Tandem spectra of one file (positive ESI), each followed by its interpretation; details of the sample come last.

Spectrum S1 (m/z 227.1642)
57.0702 20 C4H9+ (loss of C9H14O3)
69.0700 49 C5H9+ (loss of C8H14O3)
81.0700 37 C6H9+ (loss of C7H14O3)
83.0856 36 C6H11+ (loss of C7H12O3)
93.0700 30 C7H9+ (loss of C6H14O3)
95.0856 84 C7H11+ (loss of C6H12O3)
97.1012 27 C7H13+ (loss of C6H10O3)
107.0856 62 C8H11+ (loss of C5H12O3)
109.1013 100 C8H13+ (loss of C5H10O3)
111.0805 19 C7H11O+ (loss of C6H12O2)
121.1013 67 C9H13+ (loss of C4H10O3)
123.1169 77 C9H15+ (loss of C4H8O3)
125.0598 18
125.0962 27 C8H13O+ (loss of C5H10O2)
135.1169 61 C10H15+ (loss of C3H8O3)
139.0755 37 C8H11O2+ (loss of C5H12O)
139.1119 30
149.1327 93 C11H17+ (loss of C2H6O3)
151.1483 70 C11H19+ (loss of C2H4O3)
153.0910 21 C9H13O2+ (loss of C4H10O)
153.1276 20 C10H17O+ (loss of C3H6O2)
163.1483 53 C12H19+ (loss of CH2O2 + H2O)
167.1432 49 C11H19O+ (loss of C2H4O2)
181.1588 44
191.1796 64
195.1382 77 C12H19O2+ (loss of CH4O)
209.1539 47 C13H21O2+ (loss of H2O)
227.1644 22 C13H23O3+ precursor
Assignment: Level 3: related to the [M+H]+ ion of Methyl jasmonate, CCC=CCC1C(=O)CCC1CC(=O)OC, with +H2 (+2.0157 Da). That gives C13H22O3 ([M+H]+). The scaffold is a hypothesis. Observed at 19.6 min.

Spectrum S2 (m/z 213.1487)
55.0545 12 C4H7+ (loss of C8H14O3)
57.0702 12 C4H9+ (loss of C8H12O3)
69.0700 21 C5H9+ (loss of C7H12O3)
81.0700 27 C6H9+ (loss of C6H12O3)
83.0856 39 C6H11+ (loss of C6H10O3)
85.0649 11 C5H9O+ (loss of C7H12O2)
93.0700 16 C7H9+ (loss of C5H12O3)
95.0856 24 C7H11+ (loss of C5H10O3)
97.0649 13 C6H9O+ (loss of C6H12O2)
97.1013 32 C7H13+ (loss of C5H8O3)
107.0856 37 C8H11+ (loss of C4H10O3)
109.1014 14 C8H13+ (loss of C4H8O3)
111.0441 76 C6H7O2+ (loss of C6H14O)
111.0805 14 C7H11O+ (loss of C5H10O2)
121.1013 29 C9H13+ (loss of C3H8O3)
125.0598 22 C7H9O2+ (loss of C5H12O)
125.0963 14 C8H13O+ (loss of C4H8O2)
135.0806 11 C9H11O+ (loss of C3H10O2)
135.1169 40 C10H15+ (loss of C2H6O3)
139.0754 14 C8H11O2+ (loss of C4H10O)
145.1014 16 C11H13+ (loss of CH8O3)
153.1276 16 C10H17O+ (loss of C2H4O2)
163.1119 33 C11H15O+ (loss of CH6O2)
163.1482 92
177.1638 11
181.1225 100 C11H17O2+ (loss of CH4O)
181.1588 44
195.1382 12 C12H19O2+ (loss of H2O)
Assignment: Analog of 5-Dodecanolide (CCCCCCCC1CCCC(=O)O1); mass difference +13.9793, +O -H2. Ion C12H21O3+, neutral C12H20O3. Probably CH2 oxidized to a carbonyl; the site is not known. The link is tentative. Observed at 19.6 min.

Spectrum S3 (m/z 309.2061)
57.0702 17 C4H9+
83.0856 12 C6H11+
105.0700 22 C8H9+
109.1013 27 C8H13+
115.0392 64 C5H7O3+ (loss of C13H22O)
133.1013 19 C10H13+ (loss of C8H16O4)
137.0600 23 C8H9O2+ (loss of C10H20O2)
147.1169 17 C11H15+ (loss of C7H14O4)
151.1120 19 C10H15O+ (loss of C8H14O3)
153.0548 15 C8H9O3+ (loss of C10H20O)
165.0548 31 C9H9O3+ (loss of C9H20O)
175.1119 29 C12H15O+ (loss of C6H14O3)
179.1068 35 C11H15O2+ (loss of C7H14O2)
193.1225 97 C12H17O2+ (loss of C6H12O2)
197.0812 20 C10H13O4+ (loss of C8H16)
203.1068 12
207.1381 14 C13H19O2+ (loss of C5H10O2)
221.1176 57 C13H17O3+ (loss of C5H12O)
225.1488 14 C13H21O3+ (loss of C5H8O)
239.1280 20 C13H19O4+ (loss of C5H10)
249.1852 38 C16H25O2+ (loss of C2H4O2)
253.1437 47 C14H21O4+ (loss of C4H8)
259.1695 17 C17H23O2+ (loss of CH6O2)
263.2008 20 C17H27O2+ (loss of CH2O2)
277.1804 36 C17H25O3+ (loss of CH4O)
281.2114 100 C17H29O3+ (loss of CO)
291.1957 23 C18H27O3+ (loss of H2O)
309.2060 43 C18H29O4+ precursor
Assignment: Ion formula C18H29O4+; adduct and structure open. Observed at 19.6 min.

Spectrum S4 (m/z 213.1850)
55.0546 15 C4H7+ (loss of C9H18O2)
57.0701 15 C4H9+ (loss of C9H16O2)
69.0700 26 C5H9+ (loss of C8H16O2)
81.0700 25 C6H9+ (loss of C7H16O2)
83.0856 44 C6H11+ (loss of C7H14O2)
93.0700 17 C7H9+ (loss of C6H16O2)
95.0855 20 C7H11+ (loss of C6H14O2)
97.0649 18 C6H9O+ (loss of C7H16O)
97.1013 43 C7H13+ (loss of C6H12O2)
107.0856 38 C8H11+ (loss of C5H14O2)
109.1012 19 C8H13+ (loss of C5H12O2)
111.0443 22
111.0804 20 C7H11O+ (loss of C6H14O)
121.1013 39
123.1170 13 C9H15+ (loss of C4H10O2)
125.0599 10
125.0963 16 C8H13O+ (loss of C5H12O)
135.1171 32 C10H15+ (loss of C3H10O2)
139.1119 14 C9H15O+ (loss of C4H10O)
153.0911 12
153.1276 14 C10H17O+ (loss of C3H8O)
163.1482 100 C12H19+ (loss of CH6O2)
177.1639 17 C13H21+ (loss of 2 H2O)
181.1225 37
181.1588 51 C12H21O+ (loss of CH4O)
195.1384 17
195.1745 19 C13H23O+ (loss of H2O)
213.1850 28 C13H25O2+ precursor
Assignment: Ion formula C13H25O2+; adduct and structure open. Observed at 19.6 min.
Ranked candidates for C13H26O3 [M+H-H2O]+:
  0.07 methyl 5-hydroxydodecanoate, CCCCCCCC(O)CCCC(=O)OC
  0.05 methyl 10-hydroxydodecanoate, CCC(O)CCCCCCCCC(=O)OC
  0.03 methyl 4-hydroxydodecanoate, CCCCCCCCC(O)CCC(=O)OC
  0.85 none of these

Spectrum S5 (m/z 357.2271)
149.0598 5 C9H9O2+
247.1694 11 C16H23O2+ (loss of C3H10O4)
265.1797 5 C16H25O3+ (loss of C3H8O3)
275.1643 100 C17H23O3+ (loss of C2H10O3)
293.1748 10 C17H25O4+ (loss of C2H8O2)
307.1900 18 C18H27O4+ (loss of CH6O2)
Assignment: C19H33O6+; most likely C19H32O6 as [M+H]+. No structure assigned. Observed at 19.6 min.

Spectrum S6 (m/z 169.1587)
55.0546 7 C4H7+ (loss of C7H14O)
57.0702 5 C4H9+ (loss of C7H12O)
67.0544 11 C5H7+ (loss of C6H14O)
69.0700 37 C5H9+ (loss of C6H12O)
71.0493 11 C4H7O+ (loss of C7H14)
81.0700 48 C6H9+ (loss of C5H12O)
83.0856 25 C6H11+ (loss of C5H10O)
85.0649 10 C5H9O+ (loss of C6H12)
87.0806 6 C5H11O+ (loss of C6H10)
93.0700 10
95.0856 100 C7H11+ (loss of C4H10O)
97.1013 7 C7H13+ (loss of C4H8O)
99.0805 5 C6H11O+ (loss of C5H10)
107.0856 37 C8H11+ (loss of C3H10O)
109.0649 15
109.1013 56 C8H13+ (loss of C3H8O)
111.1169 10 C8H15+ (loss of C3H6O)
123.0805 8
123.1169 26 C9H15+ (loss of C2H6O)
133.1013 12
151.1119 22
151.1483 45 C11H19+ (loss of H2O)
169.1589 19 C11H21O+ precursor
Assignment: Ion formula C11H21O+; adduct and structure open. Observed at 19.7 min.

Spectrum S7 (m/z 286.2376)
81.0700 4 C6H9+
95.0856 7 C7H11+ (loss of C9H21NO3)
109.1013 7 C8H13+ (loss of C8H19NO3)
121.1013 6 C9H13+ (loss of C7H19NO3)
135.1170 7 C10H15+ (loss of C6H17NO3)
152.1435 4 C10H18N+ (loss of C6H14O3)
191.1797 12 C14H23+ (loss of C2H9NO3)
208.2063 12 C14H26N+ (loss of C2H6O3)
209.1902 7 C14H25O+ (loss of C2H7NO2)
254.2117 100 C15H28NO2+ (loss of CH4O)
286.2384 4 C16H32NO3+ precursor
Assignment: C16H32NO3+; most likely C16H31NO3 as [M+H]+. No structure assigned. Observed at 19.8 min.

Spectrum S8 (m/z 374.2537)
183.1382 19 C11H19O2+ (loss of C8H17NO4)
217.1416 4
237.1850 10 C15H25O2+ (loss of C4H11NO4)
247.1692 6 C16H23O2+ (loss of C3H13NO4)
265.1800 50 C16H25O3+ (loss of C3H11NO3)
275.1641 8 C17H23O3+ (loss of C2H13NO3)
293.1749 100 C17H25O4+ (loss of C2H11NO2)
307.1905 7 C18H27O4+ (loss of CH9NO2)
325.2011 6 C18H29O5+ (loss of CH7NO)
Assignment: C19H36NO6+; most likely C19H32O6 as [M+NH4]+. No structure assigned. Observed at 19.8 min.
Ranked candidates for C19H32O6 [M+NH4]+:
  0.11 CCCCCCCCCCC(C(=O)OC)C1(C(=O)OC)CCC(=O)O1
  0.07 dimethyl 6,12-dioxoheptadecanedioate, COC(=O)CCCCC(=O)CCCCCC(=O)CCCCC(=O)OC
  0.82 none of these

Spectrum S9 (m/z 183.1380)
71.0492 11 C4H7O+ (loss of C7H12O)
81.0700 7 C6H9+ (loss of C5H10O2)
85.1013 9 C6H13+ (loss of C5H6O2)
95.0856 9 C7H11+ (loss of C4H8O2)
105.0336 6
113.0961 11 C7H13O+ (loss of C4H6O)
155.1431 100 C10H19O+ (loss of CO)
Assignment: Ion formula C11H19O2+; adduct and structure open. Observed at 19.8 min.

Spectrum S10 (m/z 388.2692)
95.0856 7 C7H11+
107.0856 5 C8H11+
111.0442 5 C6H7O2+
119.0857 5 C9H11+
121.1011 13 C9H13+
133.1015 8 C10H13+
147.1171 4 C11H15+
165.0911 8 C10H13O2+
167.1068 10 C10H15O2+
179.1069 5 C11H15O2+
195.1018 6 C11H15O3+ (loss of C9H23NO3)
201.1640 9 C15H21+ (loss of C5H17NO6)
213.1122 5 C11H17O4+ (loss of C9H21NO2)
215.1799 6
216.9710 12
225.1630 11
243.1744 16 C17H23O+ (loss of C3H15NO5)
261.1851 100 C17H25O2+ (loss of C3H13NO4)
263.2013 4 C17H27O2+ (loss of C3H11NO4)
271.1689 4 C18H23O2+ (loss of C2H15NO4)
275.2008 29 C18H27O2+ (loss of C2H11NO4)
279.1950 6 C17H27O3+ (loss of C3H11NO3)
289.1795 11 C18H25O3+ (loss of C2H13NO3)
307.1903 79 C18H27O4+ (loss of C2H11NO2)
325.2011 6 C18H29O5+ (loss of C2H9NO)
339.2166 28 C19H31O5+ (loss of CH7NO)
Assignment: C20H38NO6+; most likely C20H34O6 as [M+NH4]+. No structure assigned. Observed at 19.8 min.

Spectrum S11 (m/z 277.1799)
71.0856 14 C5H11+
89.0598 40
107.0855 13 C8H11+ (loss of C9H14O3)
109.1012 12 C8H13+ (loss of C9H12O3)
119.0857 13 C9H11+ (loss of C8H14O3)
123.0441 17 C7H7O2+ (loss of C10H18O)
133.1013 17 C10H13+ (loss of C7H12O3)
139.0390 31 C7H7O3+ (loss of C10H18)
151.0967 31
157.1014 14 C12H13+ (loss of C5H12O3)
161.0962 16 C11H13O+ (loss of C6H12O2)
171.1170 29 C13H15+ (loss of C4H10O3)
175.1118 15 C12H15O+ (loss of C5H10O2)
189.1275 22 C13H17O+ (loss of C4H8O2)
193.0863 13 C11H13O3+ (loss of C6H12)
199.1118 34 C14H15O+ (loss of C3H10O2)
199.1482 24 C15H19+ (loss of C2H6O3)
203.1069 21 C13H15O2+ (loss of C4H10O)
203.1430 15 C14H19O+ (loss of C3H6O2)
217.1225 100 C14H17O2+ (loss of C3H8O)
217.1590 34 C15H21O+ (loss of C2H4O2)
231.1748 14 C16H23O+ (loss of CH2O2)
235.1695 29 C15H23O2+ (loss of C2H2O)
245.1171 59
245.1539 50 C16H21O2+ (loss of CH4O)
249.1493 23 C15H21O3+ (loss of C2H4)
259.1698 21 C17H23O2+ (loss of H2O)
277.1798 99 C17H25O3+ precursor
Assignment: Ion formula C17H25O3+; adduct and structure open. Observed at 19.9 min.

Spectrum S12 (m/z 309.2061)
57.0702 9 C4H9+
109.1014 7 C8H13+
111.0441 13 C6H7O2+ (loss of C12H22O2)
115.0392 7 C5H7O3+ (loss of C13H22O)
121.1014 7 C9H13+ (loss of C9H16O4)
133.1014 6 C10H13+ (loss of C8H16O4)
135.1172 8 C10H15+ (loss of C8H14O4)
137.0599 100 C8H9O2+ (loss of C10H20O2)
147.1172 8 C11H15+ (loss of C7H14O4)
161.0964 8 C11H13O+ (loss of C7H16O3)
165.0914 9 C10H13O2+ (loss of C8H16O2)
175.1120 9 C12H15O+ (loss of C6H14O3)
179.1072 6 C11H15O2+ (loss of C7H14O2)
193.1225 18 C12H17O2+ (loss of C6H12O2)
203.1796 12 C15H23+ (loss of C3H6O4)
213.1641 8 C16H21+ (loss of C2H8O4)
221.1169 11 C13H17O3+ (loss of C5H12O)
231.1747 24 C16H23O+ (loss of C2H6O3)
235.1336 6 C14H19O3+ (loss of C4H10O)
249.1489 9 C15H21O3+ (loss of C3H8O)
249.1853 29 C16H25O2+ (loss of C2H4O2)
253.1436 6 C14H21O4+ (loss of C4H8)
277.1443 8
277.1802 97 C17H25O3+ (loss of CH4O)
281.2113 13 C17H29O3+ (loss of CO)
291.1963 12 C18H27O3+ (loss of H2O)
295.1907 41 C17H27O4+ (loss of CH2)
309.2044 16 C18H29O4+ precursor
Assignment: Ion formula C18H29O4+; adduct and structure open. Observed at 20.0 min.

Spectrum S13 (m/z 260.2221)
81.0700 6 C6H9+ (loss of C8H21NO3)
85.0648 7 C5H9O+ (loss of C9H21NO2)
95.0857 16 C7H11+ (loss of C7H19NO3)
105.0699 11 C8H9+ (loss of C6H21NO3)
107.0858 6 C8H11+ (loss of C6H19NO3)
109.1013 15 C8H13+ (loss of C6H17NO3)
119.0857 14 C9H11+ (loss of C5H19NO3)
123.1170 10 C9H15+ (loss of C5H15NO3)
133.1013 25 C10H13+ (loss of C4H17NO3)
135.1169 80 C10H15+ (loss of C4H15NO3)
149.1326 6 C11H17+ (loss of C3H13NO3)
151.1116 15
153.1273 8
164.1516 9
165.1641 59 C12H21+ (loss of C2H9NO3)
167.1434 20 C11H19O+ (loss of C3H11NO2)
175.1484 100 C13H19+ (loss of CH11NO3)
182.1622 7
183.1383 11 C11H19O2+ (loss of C3H11NO)
193.1590 43 C13H21O+ (loss of CH9NO2)
197.1902 7 C13H25O+ (loss of CH5NO2)
211.1326 9
211.1696 14 C13H23O2+ (loss of CH7NO)
225.1850 29 C14H25O2+ (loss of H2O + NH3)
229.1436 12
229.1801 76 C13H25O3+ (loss of CH5N)
243.1589 6
243.1958 20 C14H27O3+ (loss of NH3)
Assignment: Ion formula C14H30NO3+; adduct and structure open. Observed at 20.1 min.

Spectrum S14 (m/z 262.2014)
69.0701 8 C5H9+ (loss of C8H19NO4)
81.0700 7 C6H9+ (loss of C7H19NO4)
95.0856 11 C7H11+ (loss of C6H17NO4)
107.0860 5 C8H11+ (loss of C5H17NO4)
111.1169 17 C8H15+ (loss of C5H13NO4)
121.1013 6 C9H13+ (loss of C4H15NO4)
125.1326 6 C9H17+ (loss of C4H11NO4)
135.1170 15 C10H15+ (loss of C3H13NO4)
153.0913 5
153.1276 89 C10H17O+ (loss of C3H11NO3)
163.1120 5 C11H15O+ (loss of C2H13NO3)
177.1643 6
178.1224 5 C11H16NO+ (loss of C2H12O3)
181.1223 6 C11H17O2+ (loss of C2H11NO2)
185.1539 100 C11H21O2+ (loss of C2H7NO2)
195.1382 5 C12H19O2+ (loss of CH9NO2)
195.1743 5
202.1313 4
213.1492 4 C12H21O3+ (loss of CH7NO)
220.1701 6
231.1594 66 C12H23O4+ (loss of CH5N)
244.2140 8
245.1749 10 C13H25O4+ (loss of NH3)
Assignment: C13H28NO4+; most likely C13H24O4 as [M+NH4]+. No structure assigned. Likely class: Fatty Acyls. Observed at 20.1 min.

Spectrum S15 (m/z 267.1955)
95.0856 12 C7H11+ (loss of C9H16O3)
107.0857 10 C8H11+ (loss of C8H16O3)
109.1014 12 C8H13+ (loss of C8H14O3)
119.0856 11 C9H11+ (loss of C7H16O3)
123.1169 12 C9H15+ (loss of C7H12O3)
133.1014 28 C10H13+ (loss of C6H14O3)
135.1171 15 C10H15+ (loss of C6H12O3)
137.0599 10 C8H9O2+ (loss of C8H18O)
143.0858 10 C11H11+ (loss of C5H16O3)
147.1170 21 C11H15+ (loss of C5H12O3)
149.0598 19
157.1014 11
161.0961 11
161.1327 11 C12H17+ (loss of C4H10O3)
175.1118 26
189.1639 20 C14H21+ (loss of C2H6O3)
193.1225 14 C12H17O2+ (loss of C4H10O)
203.1068 13
207.1381 22 C13H19O2+ (loss of C3H8O)
207.1745 15 C14H23O+ (loss of C2H4O2)
217.1590 12 C15H21O+ (loss of CH6O2)
217.8625 11
235.1331 18
235.1695 41 C15H23O2+ (loss of CH4O)
239.2005 13 C15H27O2+ (loss of CO)
249.1852 23 C16H25O2+ (loss of H2O)
253.1441 10
267.1958 100 C16H27O3+ precursor
Assignment: Ion formula C16H27O3+; adduct and structure open. Observed at 20.1 min.

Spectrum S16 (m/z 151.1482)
67.0544 22 C5H7+ (loss of C6H12)
69.0700 8 C5H9+ (loss of C6H10)
81.0700 52 C6H9+ (loss of C5H10)
83.0857 4 C6H11+ (loss of C5H8)
89.0598 15
91.0545 5
93.0700 9 C7H9+ (loss of C4H10)
95.0856 100 C7H11+ (loss of C4H8)
105.0700 8
107.0856 25 C8H11+ (loss of C3H8)
109.0649 32
109.1013 42 C8H13+ (loss of C3H6)
123.0806 10
123.1170 6 C9H15+ (loss of C2H4)
133.1012 9
151.1483 24 C11H19+ precursor
Assignment: Ion formula C11H19+; adduct and structure open. Observed at 20.1 min.

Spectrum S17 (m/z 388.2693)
107.0856 4 C8H11+
119.0858 4 C9H11+
217.1438 10 C11H21O4+ (loss of C9H17NO2)
226.1806 6 C13H24NO2+ (loss of C7H14O4)
243.1746 5 C17H23O+ (loss of C3H15NO5)
261.1853 38 C17H25O2+ (loss of C3H13NO4)
271.1687 4 C18H23O2+ (loss of C2H15NO4)
275.2005 10 C18H27O2+ (loss of C2H11NO4)
279.1952 5 C17H27O3+ (loss of C3H11NO3)
289.1801 100 C18H25O3+ (loss of C2H13NO3)
293.2108 24 C18H29O3+ (loss of C2H9NO3)
307.1910 15 C18H27O4+ (loss of C2H11NO2)
321.2060 46 C19H29O4+ (loss of CH9NO2)
339.2173 12 C19H31O5+ (loss of CH7NO)
353.2328 12 C20H33O5+ (loss of H2O + NH3)
Assignment: C20H38NO6+; most likely C20H34O6 as [M+NH4]+. No structure assigned. Observed at 20.2 min.

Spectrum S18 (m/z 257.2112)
57.0702 32 C4H9+
69.0700 30 C5H9+ (loss of C10H20O3)
81.0701 31 C6H9+ (loss of C9H20O3)
83.0858 28 C6H11+ (loss of C9H18O3)
85.0648 54 C5H9O+ (loss of C10H20O2)
95.0857 46 C7H11+ (loss of C8H18O3)
97.1014 30 C7H13+ (loss of C8H16O3)
109.1012 42 C8H13+ (loss of C7H16O3)
119.0857 26 C9H11+ (loss of C6H18O3)
121.1013 42 C9H13+ (loss of C6H16O3)
123.1170 47 C9H15+ (loss of C6H14O3)
133.1014 34 C10H13+ (loss of C5H16O3)
137.1325 39 C10H17+ (loss of C5H12O3)
147.1172 47
161.1328 30 C12H17+ (loss of C3H12O3)
165.1276 51
179.1431 27 C12H19O+ (loss of C3H10O2)
193.1224 41
193.1957 29 C14H25+ (loss of CH2O2 + H2O)
197.1326 23
197.1538 24 C12H21O2+ (loss of C3H8O)
203.1796 41 C15H23+ (loss of 3 H2O)
207.1385 29
211.1485 34
211.2056 25 C14H27O+ (loss of CH2O2)
221.1537 22
225.1485 25
257.2115 100 C15H29O3+ precursor
Assignment: Ion formula probably C15H29O3+. Observed at 20.2 min.

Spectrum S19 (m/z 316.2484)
57.0702 10 C4H9+
95.0856 11 C7H11+
96.0889 5
109.1012 6 C8H13+
111.0805 5 C7H11O+
121.1011 6 C9H13+ (loss of C8H21NO4)
122.1046 5
149.1323 4 C11H17+ (loss of C6H17NO4)
165.1272 4 C11H17O+ (loss of C6H17NO3)
187.1483 4 C14H19+ (loss of C3H15NO4)
188.1515 20
190.1672 5
203.1794 5 C15H23+ (loss of C2H11NO4)
206.1625 15
231.1745 4 C16H23O+ (loss of CH11NO3)
234.1571 5
238.1884 18
239.2011 17 C15H27O2+ (loss of C2H7NO2)
249.1850 10 C16H25O2+ (loss of CH9NO2)
252.1680 5
267.1958 100 C16H27O3+ (loss of CH7NO)
Assignment: C17H34NO4+; most likely C17H30O4 as [M+NH4]+. No structure assigned. Observed at 20.3 min.

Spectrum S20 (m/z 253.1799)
81.0700 6 C6H9+ (loss of C9H16O3)
95.0856 8 C7H11+ (loss of C8H14O3)
107.0856 4 C8H11+ (loss of C7H14O3)
109.1012 5 C8H13+ (loss of C7H12O3)
119.0857 5 C9H11+ (loss of C6H14O3)
121.1012 4 C9H13+ (loss of C6H12O3)
123.0805 5 C8H11O+ (loss of C7H14O2)
123.1169 5 C9H15+ (loss of C6H10O3)
133.1012 6 C10H13+ (loss of C5H12O3)
137.0963 5 C9H13O+ (loss of C6H12O2)
149.0236 4
149.1326 4 C11H17+ (loss of C4H8O3)
150.0269 8
151.0276 8
151.1121 4 C10H15O+ (loss of C5H10O2)
161.1325 7 C12H17+ (loss of C3H8O3)
175.1483 9 C13H19+ (loss of C2H6O3)
179.1432 100 C12H19O+ (loss of C3H6O2)
189.1638 7 C14H21+ (loss of CH2O2 + H2O)
193.1589 19 C13H21O+ (loss of C2H4O2)
203.1433 6 C14H19O+ (loss of CH6O2)
207.1745 9
221.1538 33 C14H21O2+ (loss of CH4O)
235.1694 53 C15H23O2+ (loss of H2O)
253.1800 20 C15H25O3+ precursor
Assignment: Level 3: related to the [M+H]+ ion of Methyl jasmonate, CCC=CCC1C(=O)CCC1CC(=O)OC, with +C2H4 (+28.0313 Da). Ion C15H25O3+, neutral C15H24O3. The formula is firmer than the structure. Observed at 20.3 min.

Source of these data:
Listed for the study as a whole: Synechococcus, environmental samples
Acquired on: Q Exactive HF
Preparation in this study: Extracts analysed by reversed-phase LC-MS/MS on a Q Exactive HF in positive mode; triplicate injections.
Method: positive mode LC-MS/MS, Q Exactive HF
Material: marine dissolved organic matter
Project: DOM Interlab-LCMS 2021 - Lab24
Keywords: InterLab Study, DOM
Repository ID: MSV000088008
